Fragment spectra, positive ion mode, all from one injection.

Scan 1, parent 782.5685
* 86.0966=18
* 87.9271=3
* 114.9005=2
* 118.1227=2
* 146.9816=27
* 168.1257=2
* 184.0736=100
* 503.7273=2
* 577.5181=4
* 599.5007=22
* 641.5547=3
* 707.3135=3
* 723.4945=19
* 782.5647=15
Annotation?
The ion is C42H82NNaO8P+.
Fragment ions: 86.0966 C5H12N+; 146.9816 C2H5NaO4P+; 599.5007 C37H68NaO4+; 723.4945 C39H73NaO8P+ (loss of C3H9N); 782.5647 C42H82NNaO8P+ (precursor)

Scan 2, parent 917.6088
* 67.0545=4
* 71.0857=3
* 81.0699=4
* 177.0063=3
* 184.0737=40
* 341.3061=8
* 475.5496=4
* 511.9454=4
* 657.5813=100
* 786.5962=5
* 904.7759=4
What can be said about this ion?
Not annotated.

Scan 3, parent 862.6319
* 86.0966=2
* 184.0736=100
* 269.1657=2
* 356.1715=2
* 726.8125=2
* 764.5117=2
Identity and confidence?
PC 42:6, C50H88NO8P, [M+H]+; phosphatidylcholine by its class-specific fragments.
Fragment ions: 184.0736 C5H15NO4P+

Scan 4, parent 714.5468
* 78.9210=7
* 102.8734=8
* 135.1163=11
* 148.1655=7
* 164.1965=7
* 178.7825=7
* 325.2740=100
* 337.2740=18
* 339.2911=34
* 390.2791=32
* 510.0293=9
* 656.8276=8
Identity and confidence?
The ion is C40H77NO7P+.
Fragment ions: 135.1163 C10H15+; 325.2740 C20H37O3+; 337.2740 C21H37O3+; 339.2911 C24H37N+•; 390.2791 C27H36NO+

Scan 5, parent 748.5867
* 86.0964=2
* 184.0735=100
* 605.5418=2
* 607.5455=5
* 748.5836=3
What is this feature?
Lipid PC 33:0 (C41H82NO8P, [M+H]+); chains and positions are not fixed.
Fragment ions: 184.0735 C5H15NO4P+; 748.5836 C41H83NO8P+ (precursor)

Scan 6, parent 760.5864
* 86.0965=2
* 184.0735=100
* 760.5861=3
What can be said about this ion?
Likely formula C42H82NO8P ([M+H]+, ion C42H83NO8P+).
Fragment ions: 184.0735 C5H15NO4P+; 760.5861 C42H83NO8P+ (precursor)

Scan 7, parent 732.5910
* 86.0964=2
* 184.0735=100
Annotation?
Likely formula C41H82NO7P ([M+H]+, ion C41H83NO7P+).
Fragment ions: 184.0735 C5H15NO4P+

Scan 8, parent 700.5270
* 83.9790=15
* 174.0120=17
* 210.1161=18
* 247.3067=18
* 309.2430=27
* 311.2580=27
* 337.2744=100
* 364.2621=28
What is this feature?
Likely formula C39H74NO7P ([M+H]+, ion C39H75NO7P+).
Fragment ions: 309.2430 C19H33O3+; 311.2580 C19H35O3+; 337.2744 C21H37O3+; 364.2621 C18H39NO4P+

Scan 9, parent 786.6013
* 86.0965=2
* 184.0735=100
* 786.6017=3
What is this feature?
The ion is C44H85NO8P+.
Fragment ions: 184.0735 C5H15NO4P+; 786.6017 C44H85NO8P+ (precursor)

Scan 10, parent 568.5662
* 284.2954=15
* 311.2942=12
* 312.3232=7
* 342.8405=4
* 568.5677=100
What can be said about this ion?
The ion is C36H74NO3+.
Fragment ions: 284.2954 C18H38NO+; 311.2942 C20H39O2+; 568.5677 C36H74NO3+ (precursor)

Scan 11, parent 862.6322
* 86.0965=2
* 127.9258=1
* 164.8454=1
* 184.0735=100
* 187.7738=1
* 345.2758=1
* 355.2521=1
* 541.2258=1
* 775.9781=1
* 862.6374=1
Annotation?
Lipid: PC 42:6 (C50H88NO8P, [M+H]+).
Fragment ions: 184.0735 C5H15NO4P+; 862.6374 C50H89NO8P+ (precursor)

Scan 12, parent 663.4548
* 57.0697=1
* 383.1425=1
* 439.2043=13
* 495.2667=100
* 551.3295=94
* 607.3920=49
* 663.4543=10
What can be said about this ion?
[M+H]+ of Tris(2,4-di-tert-butylphenyl)phosphate (C42H63O4P); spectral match. CC(C)(C)c1ccc(OP(=O)(Oc2ccc(C(C)(C)C)cc2C(C)(C)C)Oc2ccc(C(C)(C)C)cc2C(C)(C)C)c(C(C)(C)C)c1.
Fragment ions: 383.1425 C22H24O4P+; 439.2043 C26H32O4P+; 495.2667 C30H40O4P+; 551.3295 C34H48O4P+; 607.3920 C38H56O4P+ (loss of C4H8); 663.4543 C42H64O4P+ (precursor)

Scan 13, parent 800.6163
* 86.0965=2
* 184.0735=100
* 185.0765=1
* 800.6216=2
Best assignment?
Likely formula C45H86NO8P ([M+H]+, ion C45H87NO8P+).
Fragment ions: 184.0735 C5H15NO4P+; 800.6216 C45H87NO8P+ (precursor)

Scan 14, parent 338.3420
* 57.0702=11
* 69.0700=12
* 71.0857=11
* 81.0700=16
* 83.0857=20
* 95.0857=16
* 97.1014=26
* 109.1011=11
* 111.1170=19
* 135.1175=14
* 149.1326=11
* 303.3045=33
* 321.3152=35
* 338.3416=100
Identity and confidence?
C22H43NO, seen as [M+H]+: FA 22:1 amide.
Fragment ions: 57.0702 C4H9+; 69.0700 C5H9+; 71.0857 C5H11+; 81.0700 C6H9+; 83.0857 C6H11+; 95.0857 C7H11+; 97.1014 C7H13+; 109.1011 C8H13+; 111.1170 C8H15+; 135.1175 C10H15+; 149.1326 C11H17+; 303.3045 C22H39+ (loss of H2O + NH3); 321.3152 C22H41O+ (loss of NH3); 338.3416 C22H44NO+ (precursor)

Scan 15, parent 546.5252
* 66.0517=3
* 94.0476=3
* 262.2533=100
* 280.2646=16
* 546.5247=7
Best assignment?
The ion is C36H68NO2+.
Fragment ions: 262.2533 C18H32N+; 280.2646 C18H34NO+; 546.5247 C36H68NO2+ (precursor)

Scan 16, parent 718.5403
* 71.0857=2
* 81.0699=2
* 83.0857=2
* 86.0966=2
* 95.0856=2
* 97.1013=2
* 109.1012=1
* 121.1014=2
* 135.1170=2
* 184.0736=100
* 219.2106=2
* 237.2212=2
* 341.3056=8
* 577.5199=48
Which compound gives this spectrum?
The ion is C39H77NO8P+.
Fragment ions: 184.0736 C5H15NO4P+; 341.3056 C21H41O3+; 577.5199 C37H69O4+

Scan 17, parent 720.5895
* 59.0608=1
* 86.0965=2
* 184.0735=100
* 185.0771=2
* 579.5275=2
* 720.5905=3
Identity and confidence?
ether phosphatidylcholine; PC O-32:0; C40H82NO7P; [M+H]+. Sum composition; the individual chains are not resolved.
Fragment ions: 184.0735 C5H15NO4P+; 720.5905 C40H83NO7P+ (precursor)

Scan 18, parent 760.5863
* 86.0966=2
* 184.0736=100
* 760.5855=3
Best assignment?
Likely formula C42H82NO8P ([M+H]+, ion C42H83NO8P+). Likely class: Glycerophospholipids.
Fragment ions: 184.0736 C5H15NO4P+; 760.5855 C42H83NO8P+ (precursor)

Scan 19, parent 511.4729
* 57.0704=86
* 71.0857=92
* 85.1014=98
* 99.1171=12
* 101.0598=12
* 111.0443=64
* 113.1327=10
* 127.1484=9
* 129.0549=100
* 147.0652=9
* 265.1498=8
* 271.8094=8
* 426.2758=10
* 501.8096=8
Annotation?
The ion is C32H63O4+.
Fragment ions: 57.0704 C4H9+; 71.0857 C5H11+; 85.1014 C6H13+; 99.1171 C7H15+; 101.0598 C5H9O2+; 111.0443 C6H7O2+; 113.1327 C8H17+; 127.1484 C9H19+; 129.0549 C6H9O3+; 147.0652 C6H11O4+

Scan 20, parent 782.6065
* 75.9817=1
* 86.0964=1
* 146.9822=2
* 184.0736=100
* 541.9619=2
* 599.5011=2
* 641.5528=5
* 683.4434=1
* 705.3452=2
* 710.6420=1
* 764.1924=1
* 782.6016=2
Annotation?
The ion is C45H85NO7P+.
Fragment ions: 184.0736 C5H15NO4P+; 641.5528 C42H73O4+; 782.6016 C45H85NO7P+ (precursor)

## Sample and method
Organism or sample type: Homo sapiens
Mass spectrometer: Thermo Q Exactive Orbitrap
Preparation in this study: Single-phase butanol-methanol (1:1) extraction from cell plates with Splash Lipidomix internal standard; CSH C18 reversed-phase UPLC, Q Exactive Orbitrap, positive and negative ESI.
Extract: butanol-methanol (1:1)
Material: LNCaP AI cells
Method: positive polarity, reversed-phase C18
Strain: LNCaP AI
This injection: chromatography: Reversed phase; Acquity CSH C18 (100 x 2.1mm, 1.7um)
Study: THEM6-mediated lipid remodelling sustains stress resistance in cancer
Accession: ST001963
